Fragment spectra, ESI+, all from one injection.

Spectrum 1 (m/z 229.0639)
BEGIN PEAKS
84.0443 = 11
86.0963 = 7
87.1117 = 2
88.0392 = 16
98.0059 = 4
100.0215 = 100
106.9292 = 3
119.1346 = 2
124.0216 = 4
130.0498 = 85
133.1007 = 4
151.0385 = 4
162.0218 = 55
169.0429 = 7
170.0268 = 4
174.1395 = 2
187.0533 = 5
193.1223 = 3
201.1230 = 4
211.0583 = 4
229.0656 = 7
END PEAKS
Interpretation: Peaks explained: 162.0218 C5H8NO3S+, 130.0498 C5H8NO3+, 100.0215 C4H6NS+, 88.0392 C3H6NO2+. Ion C9H13N2O3S+, likely [M+H]+ of C9H12N2O3S; structure open. Class: Carboxylic acids and derivatives. Elutes at 9.8 min.
Chance of each structure for C9H12N2O3S [M+H]+: CC(=O)NC(CSc1ccc[nH]1)C(=O)O (in silico): 19%; other: 81%

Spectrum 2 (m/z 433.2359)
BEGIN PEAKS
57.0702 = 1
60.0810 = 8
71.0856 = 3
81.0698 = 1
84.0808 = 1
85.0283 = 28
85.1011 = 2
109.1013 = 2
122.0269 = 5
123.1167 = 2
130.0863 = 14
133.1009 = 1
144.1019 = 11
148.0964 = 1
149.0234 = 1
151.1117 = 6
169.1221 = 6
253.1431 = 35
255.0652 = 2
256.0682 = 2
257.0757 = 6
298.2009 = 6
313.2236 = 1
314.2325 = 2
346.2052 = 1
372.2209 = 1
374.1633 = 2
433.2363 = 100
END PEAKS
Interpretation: Ion C20H37N2O6S+, likely [M+H]+ of C20H36N2O6S; structure open. Elutes at 9.8 min.
Chance of each structure for C20H36N2O6S [M+H]+: CCCCCC=CC(CC(=O)OC(CC(=O)[O-])C[N+](C)(C)C)SCC(N)C(=O)O (in silico): 14%; CCCCCC=CC(CC(=O)OC(CCC(=O)[O-])[N+](C)(C)C)SCC(N)C(=O)O (in silico): 3%; other: 83%

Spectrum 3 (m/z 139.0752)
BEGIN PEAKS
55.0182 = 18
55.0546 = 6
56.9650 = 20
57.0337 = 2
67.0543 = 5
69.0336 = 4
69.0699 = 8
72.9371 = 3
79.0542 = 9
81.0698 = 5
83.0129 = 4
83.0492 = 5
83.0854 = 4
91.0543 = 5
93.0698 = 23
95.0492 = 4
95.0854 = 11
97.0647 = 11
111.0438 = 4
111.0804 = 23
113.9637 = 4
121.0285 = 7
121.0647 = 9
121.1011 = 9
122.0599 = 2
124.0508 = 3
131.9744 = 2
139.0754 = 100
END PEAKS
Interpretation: Ion formula C8H11O2+; adduct and structure open. Elutes at 9.8 min.

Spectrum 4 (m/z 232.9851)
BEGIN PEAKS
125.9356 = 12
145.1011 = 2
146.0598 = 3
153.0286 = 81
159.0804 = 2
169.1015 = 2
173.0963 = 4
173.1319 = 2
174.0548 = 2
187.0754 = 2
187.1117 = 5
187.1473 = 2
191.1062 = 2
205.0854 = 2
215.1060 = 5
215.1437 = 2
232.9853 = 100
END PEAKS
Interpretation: No annotation. Elutes at 9.8 min.

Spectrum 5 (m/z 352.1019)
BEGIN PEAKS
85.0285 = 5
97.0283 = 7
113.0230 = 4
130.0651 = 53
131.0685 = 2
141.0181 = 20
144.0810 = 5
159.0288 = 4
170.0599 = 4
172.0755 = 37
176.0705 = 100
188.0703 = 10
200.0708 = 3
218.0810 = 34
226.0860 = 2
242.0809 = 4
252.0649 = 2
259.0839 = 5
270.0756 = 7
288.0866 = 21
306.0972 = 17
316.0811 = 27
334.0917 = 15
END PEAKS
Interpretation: Ion formula C16H18NO8+; adduct and structure open. Elutes at 9.9 min.

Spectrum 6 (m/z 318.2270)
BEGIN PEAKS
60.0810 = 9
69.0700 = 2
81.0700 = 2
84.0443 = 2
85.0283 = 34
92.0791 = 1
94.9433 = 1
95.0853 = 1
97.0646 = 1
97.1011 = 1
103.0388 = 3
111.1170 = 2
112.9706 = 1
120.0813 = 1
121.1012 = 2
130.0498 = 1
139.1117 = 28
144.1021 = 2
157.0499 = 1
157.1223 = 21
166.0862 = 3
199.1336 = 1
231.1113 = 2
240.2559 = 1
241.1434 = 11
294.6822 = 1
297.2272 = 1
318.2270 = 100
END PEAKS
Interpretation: Level 3: CAR 9:0;O | C16H31NO5 | [M+H]+. The places of the oxygens and of any double bond are not determined. Elutes at 9.8 min.

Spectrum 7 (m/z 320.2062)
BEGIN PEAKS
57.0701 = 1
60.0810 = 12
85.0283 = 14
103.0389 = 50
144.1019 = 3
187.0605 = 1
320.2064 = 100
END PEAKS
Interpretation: Best ion formula, uncertain: C15H30NO6+. Elutes at 9.8 min.

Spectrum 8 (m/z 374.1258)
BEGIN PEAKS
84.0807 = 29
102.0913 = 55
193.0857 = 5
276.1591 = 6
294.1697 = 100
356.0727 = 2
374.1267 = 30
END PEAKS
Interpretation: Ion C16H24NO7S+, likely [M+H]+ of C16H23NO7S; structure open. Elutes at 9.8 min.
Chance of each structure for C16H23NO7S [M+H]+: O=C(CCCCc1ccc(O)c(OS(=O)(=O)O)c1)N1CCC(O)CC1: 46%; O=C(CCCCc1ccc(O)c(OS(=O)(=O)O)c1)N1CCCC(O)C1 (in silico): 3%; other: 51%

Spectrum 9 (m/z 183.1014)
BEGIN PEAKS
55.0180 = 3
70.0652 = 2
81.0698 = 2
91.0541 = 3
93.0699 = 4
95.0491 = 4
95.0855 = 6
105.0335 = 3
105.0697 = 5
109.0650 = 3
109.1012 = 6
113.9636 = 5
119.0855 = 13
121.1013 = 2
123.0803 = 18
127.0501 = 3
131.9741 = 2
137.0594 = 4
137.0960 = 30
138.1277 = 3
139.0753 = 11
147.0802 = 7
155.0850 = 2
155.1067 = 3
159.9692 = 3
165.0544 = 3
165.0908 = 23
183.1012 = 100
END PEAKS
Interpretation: Ion formula C10H15O3+; adduct and structure open. Elutes at 9.9 min.

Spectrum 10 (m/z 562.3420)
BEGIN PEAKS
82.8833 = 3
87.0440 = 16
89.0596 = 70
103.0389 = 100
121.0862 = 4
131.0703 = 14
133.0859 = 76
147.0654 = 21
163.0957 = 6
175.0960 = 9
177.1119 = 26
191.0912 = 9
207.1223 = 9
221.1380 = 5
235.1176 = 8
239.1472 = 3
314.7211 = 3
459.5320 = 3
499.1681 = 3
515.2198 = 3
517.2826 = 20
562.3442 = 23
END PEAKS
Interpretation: Ion C24H52NO13+, likely [M+NH4]+ of C24H48O13; structure open. Elutes at 9.7 min.
Chance of each structure for C24H48O13 [M+NH4]+: CCOC(=O)COCCOCCOCCOCCOCCOCCOCCOCCOCCOCCO (in silico): 19%; COC(=O)CCOCCOCCOCCOCCOCCOCCOCCOCCOCCOCCO: 3%; other: 78%

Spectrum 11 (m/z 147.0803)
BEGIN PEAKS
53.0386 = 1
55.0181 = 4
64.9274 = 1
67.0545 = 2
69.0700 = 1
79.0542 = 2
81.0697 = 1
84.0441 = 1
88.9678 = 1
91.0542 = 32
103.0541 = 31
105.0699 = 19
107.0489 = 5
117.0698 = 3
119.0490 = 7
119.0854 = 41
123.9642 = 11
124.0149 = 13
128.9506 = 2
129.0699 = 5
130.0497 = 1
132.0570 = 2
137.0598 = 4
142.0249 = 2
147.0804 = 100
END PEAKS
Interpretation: Ion formula C10H11O+; adduct and structure open. Elutes at 9.9 min.

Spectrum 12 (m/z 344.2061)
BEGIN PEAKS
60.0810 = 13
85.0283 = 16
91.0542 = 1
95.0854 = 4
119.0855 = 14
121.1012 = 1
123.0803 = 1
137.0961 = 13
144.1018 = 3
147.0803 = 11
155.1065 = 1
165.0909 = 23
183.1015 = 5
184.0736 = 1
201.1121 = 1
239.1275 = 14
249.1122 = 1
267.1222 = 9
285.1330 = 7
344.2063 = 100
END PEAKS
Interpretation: CAR 10:2;O2, C17H29NO6, [M+H]+; acylcarnitine by its class-specific fragments. The places of the oxygens and of any double bond are not determined. Elutes at 9.9 min.

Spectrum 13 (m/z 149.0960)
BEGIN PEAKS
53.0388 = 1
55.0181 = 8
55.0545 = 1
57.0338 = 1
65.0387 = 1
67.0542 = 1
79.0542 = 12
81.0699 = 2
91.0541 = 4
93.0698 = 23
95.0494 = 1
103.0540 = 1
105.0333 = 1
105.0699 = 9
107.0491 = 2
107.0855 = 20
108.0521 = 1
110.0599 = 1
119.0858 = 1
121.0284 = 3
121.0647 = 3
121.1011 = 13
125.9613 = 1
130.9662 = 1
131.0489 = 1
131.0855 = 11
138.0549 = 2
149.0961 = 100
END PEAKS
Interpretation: Ion formula C10H13O+; adduct and structure open. Elutes at 9.8 min.

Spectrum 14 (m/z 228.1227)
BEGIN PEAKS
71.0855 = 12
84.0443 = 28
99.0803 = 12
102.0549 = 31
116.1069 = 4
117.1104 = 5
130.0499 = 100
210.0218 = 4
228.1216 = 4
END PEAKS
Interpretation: Ion formula C11H18NO4+; adduct and structure open. Class: Carboxylic acids and derivatives. Elutes at 9.7 min.

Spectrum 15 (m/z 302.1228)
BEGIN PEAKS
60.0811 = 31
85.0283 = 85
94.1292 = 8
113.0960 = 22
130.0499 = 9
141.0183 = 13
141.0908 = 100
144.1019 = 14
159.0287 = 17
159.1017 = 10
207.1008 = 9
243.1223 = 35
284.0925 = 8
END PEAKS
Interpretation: Ion formula C13H20NO7+; adduct and structure open. Another ion of the same compound would help confirm this. Elutes at 9.9 min.

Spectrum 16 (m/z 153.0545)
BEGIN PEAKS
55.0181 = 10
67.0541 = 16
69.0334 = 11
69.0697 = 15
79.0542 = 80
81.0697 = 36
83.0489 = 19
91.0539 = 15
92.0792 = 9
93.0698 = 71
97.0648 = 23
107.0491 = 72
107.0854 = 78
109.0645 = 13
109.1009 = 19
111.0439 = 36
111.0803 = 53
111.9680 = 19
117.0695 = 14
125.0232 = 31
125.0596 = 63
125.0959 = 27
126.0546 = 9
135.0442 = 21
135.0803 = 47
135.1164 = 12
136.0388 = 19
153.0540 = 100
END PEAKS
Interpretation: Ion formula C8H9O3+; adduct and structure open. Elutes at 9.9 min.

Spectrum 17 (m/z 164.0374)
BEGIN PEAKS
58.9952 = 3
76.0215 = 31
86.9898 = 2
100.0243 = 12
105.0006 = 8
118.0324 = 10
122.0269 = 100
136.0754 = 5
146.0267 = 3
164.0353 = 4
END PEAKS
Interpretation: Assigned ions: 122.0269 C3H8NO2S+, 76.0215 C2H6NS+. [M+H]+, C5H9NO3S, CC(O)=NC(CS)C(=O)O, N-acetyl-l-cysteine [level 2]. Class: Organic acids and derivatives / Carboxylic acids and derivatives. Elutes at 9.8 min.

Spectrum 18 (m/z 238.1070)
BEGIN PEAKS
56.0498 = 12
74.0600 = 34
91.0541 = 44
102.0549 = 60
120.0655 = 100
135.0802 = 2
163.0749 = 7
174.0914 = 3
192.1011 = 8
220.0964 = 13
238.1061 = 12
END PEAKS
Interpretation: [M+H]+ of C12H15NO4; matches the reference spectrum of CC(O)C(NC(=O)Cc1ccccc1)C(=O)O. Elutes at 9.9 min.

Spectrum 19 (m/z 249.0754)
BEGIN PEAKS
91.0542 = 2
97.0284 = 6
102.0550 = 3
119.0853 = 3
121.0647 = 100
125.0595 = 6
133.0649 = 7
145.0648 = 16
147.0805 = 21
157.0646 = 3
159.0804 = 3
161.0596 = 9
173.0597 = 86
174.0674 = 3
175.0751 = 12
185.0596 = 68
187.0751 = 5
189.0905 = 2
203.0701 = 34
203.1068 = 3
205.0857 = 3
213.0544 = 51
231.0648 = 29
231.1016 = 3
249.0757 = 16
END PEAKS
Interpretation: Ion formula C13H13O5+; adduct and structure open. Elutes at 9.9 min.

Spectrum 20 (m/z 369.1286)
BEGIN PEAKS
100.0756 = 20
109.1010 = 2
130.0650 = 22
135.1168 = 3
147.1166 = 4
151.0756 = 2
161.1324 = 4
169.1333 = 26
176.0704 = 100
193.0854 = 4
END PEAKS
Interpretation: Ion C16H21N2O8+, likely [M+NH4]+ of C16H17NO8; structure open. Elutes at 9.9 min.
Chance of each structure for C16H17NO8 [M+NH4]+: Indolylacetylglucuronide, O=C(Cc1c[nH]c2ccccc12)OC1OC(C(=O)O)C(O)C(O)C1O: 18%; O=C(O)Cc1cn(C2OC(C(=O)O)C(O)C(O)C2O)c2ccccc12 (in silico): 4%; other: 78%

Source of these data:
Organism or sample type: Homo sapiens
Run details: method: LC-MS/MS positive, data-dependent MS2 setting IE0; treatment: smokers; material: urine
Project: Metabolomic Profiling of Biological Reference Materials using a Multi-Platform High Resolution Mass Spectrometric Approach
Tags: Metabolomics, Biofluid
